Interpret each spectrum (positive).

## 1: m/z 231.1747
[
109.1011 ... 6 "C8H13+",
135.0804 ... 8 "C9H11O+ loss of C7H12",
149.0959 ... 4 "C10H13O+ loss of C6H10",
153.0546 ... 5,
161.0959 ... 4 "C11H13O+ loss of C5H10",
175.0153 ... 3,
175.1118 ... 14 "C12H15O+ loss of C4H8",
175.1484 ... 2 "C13H19+ loss of C3H4O",
189.1275 ... 5 "C13H17O+ loss of C3H6",
231.1743 ... 100 "precursor"
]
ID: Ion formula C16H23O+; adduct and structure open. Retention 14.3 min.

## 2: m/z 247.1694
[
135.0805 ... 11 "C9H11O+",
145.0648 ... 4 "C10H9O+",
149.0599 ... 9 "C9H9O2+ loss of C7H14",
163.1120 ... 5 "C11H15O+ loss of C5H8O",
173.0962 ... 8 "C12H13O+ loss of C4H10O",
175.1120 ... 7 "C12H15O+ loss of C4H8O",
177.0911 ... 48 "C11H13O2+ loss of C5H10",
191.1068 ... 9 "C12H15O2+ loss of C4H8",
229.1588 ... 16 "C16H21O+ loss of H2O",
247.1693 ... 100 "precursor"
]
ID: Ion formula C16H23O2+; adduct and structure open. Retention 14.0 min.

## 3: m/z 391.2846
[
95.0853 ... 4,
109.1012 ... 4 "C8H13+",
149.0234 ... 100 "C8H5O3+",
149.0606 ... 6 "C9H9O2+",
173.9289 ... 3,
289.1790 ... 8 "C18H25O3+",
306.1816 ... 12 "C18H26O4+•",
307.1852 ... 30,
373.2538 ... 3,
391.2798 ... 49 "precursor"
]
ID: Ion formula C24H39O4+; adduct and structure open. Retention 15.1 min.
Structure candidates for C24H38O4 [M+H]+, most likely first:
  1-O-decyl 2-O-hexan-3-yl benzene-1,2-dicarboxylate, CCCCCCCCCCOC(=O)c1ccccc1C(=O)OC(CC)CCC 0.07
  Dioctyl Phthalate, CCCCCCCCOC(=O)c1ccccc1C(=O)OCCCCCCCC 0.06
  Diisooctyl phthalate, CC(C)CCCCCOC(=O)c1ccccc1C(=O)OCCCCCC(C)C 0.04
  CCCCCCCCCCOC(=O)c1ccccc1C(=O)OC(CC)C(C)C 0.03
  not listed 0.80

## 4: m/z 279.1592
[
95.0853 ... 24 "C7H11+",
109.1011 ... 25 "C8H13+",
123.1169 ... 28 "C9H15+",
135.1170 ... 26 "C10H15+",
149.0234 ... 100 "C8H5O3+",
153.0912 ... 21 "C9H13O2+",
167.1072 ... 21 "C10H15O2+",
195.1388 ... 21 "C12H19O2+ loss of C4H4O2",
223.1692 ... 20 "C14H23O2+ loss of C2O2",
261.2205 ... 54
]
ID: C16H23O4+; most likely C16H22O4 as [M+H]+. No structure assigned. Retention 16.2 min.
Structure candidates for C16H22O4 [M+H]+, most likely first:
  Dibutyl phthalate, CCCCOC(=O)c1ccccc1C(=O)OCCCC 0.23
  Diisobutyl phthalate, CC(C)COC(=O)c1ccccc1C(=O)OCC(C)C 0.07
  Octyl hydrogen phthalate, CCCCCCCCOC(=O)c1ccccc1C(=O)O 0.05
  MEHP, CCCCC(CC)COC(=O)c1ccccc1C(=O)O 0.04
  not listed 0.61

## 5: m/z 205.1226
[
107.0491 ... 2 "C7H7O+ loss of C6H10O",
135.0806 ... 6 "C9H11O+ loss of C4H6O",
135.1169 ... 1,
149.0962 ... 3 "C10H13O+ loss of C3H4O",
149.1327 ... 1,
163.1120 ... 2 "C11H15O+ loss of C2H2O",
177.0913 ... 8 "C11H13O2+ loss of C2H4",
177.1277 ... 18 "C12H17O+ loss of CO",
187.9248 ... 1,
205.1225 ... 100 "precursor"
]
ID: Ion formula C13H17O2+; adduct and structure open. Retention 15.8 min.

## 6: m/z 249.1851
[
135.0806 ... 16 "C9H11O+",
149.0963 ... 8 "C10H13O+",
151.0756 ... 15 "C9H11O2+ loss of C7H14",
163.1121 ... 5 "C11H15O+ loss of C5H10O",
165.0913 ... 6 "C10H13O2+ loss of C6H12",
175.1120 ... 12 "C12H15O+ loss of C4H10O",
179.1070 ... 15 "C11H15O2+ loss of C5H10",
193.1226 ... 14 "C12H17O2+ loss of C4H8",
231.1747 ... 12 "C16H23O+ loss of H2O",
249.1853 ... 100 "precursor"
]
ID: C16H25O2+; most likely C16H24O2 as [M+H]+. No structure assigned. Retention 14.0 min.

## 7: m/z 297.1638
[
91.0540 ... 100 "C7H7+",
129.0698 ... 15 "C10H9+",
167.0856 ... 15 "C13H11+",
181.1013 ... 35 "C14H13+",
193.1014 ... 56 "C15H13+",
205.1014 ... 73 "C16H13+ loss of C7H8",
219.1171 ... 71 "C17H15+ loss of C6H6",
251.2375 ... 8,
279.2318 ... 28,
297.1655 ... 30 "precursor"
]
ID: Ion formula C23H21+; adduct and structure open. Retention 15.7 min.

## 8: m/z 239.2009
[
95.0853 ... 13 "C7H11+",
109.1011 ... 22 "C8H13+",
113.0596 ... 25 "C6H9O2+",
123.1168 ... 22 "C9H15+",
137.1327 ... 19 "C10H17+",
151.1118 ... 12 "C10H15O+ loss of C5H12O",
155.1067 ... 13 "C9H15O2+ loss of C6H12",
193.1952 ... 31 "C14H25+ loss of CH2O2",
221.1902 ... 35 "C15H25O+ loss of H2O",
239.2005 ... 100 "precursor"
]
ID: C15H27O2+; most likely C15H26O2 as [M+H]+. No structure assigned. Retention 15.1 min.

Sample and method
Source: Homo sapiens
MS platform: LTQ Orbitrap Velos
Preparation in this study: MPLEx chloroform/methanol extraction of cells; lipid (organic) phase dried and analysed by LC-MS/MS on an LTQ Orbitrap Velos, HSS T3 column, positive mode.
Treatment: icMERS-CoV infection
Time: 0 h
Material: primary lung fibroblasts
Method: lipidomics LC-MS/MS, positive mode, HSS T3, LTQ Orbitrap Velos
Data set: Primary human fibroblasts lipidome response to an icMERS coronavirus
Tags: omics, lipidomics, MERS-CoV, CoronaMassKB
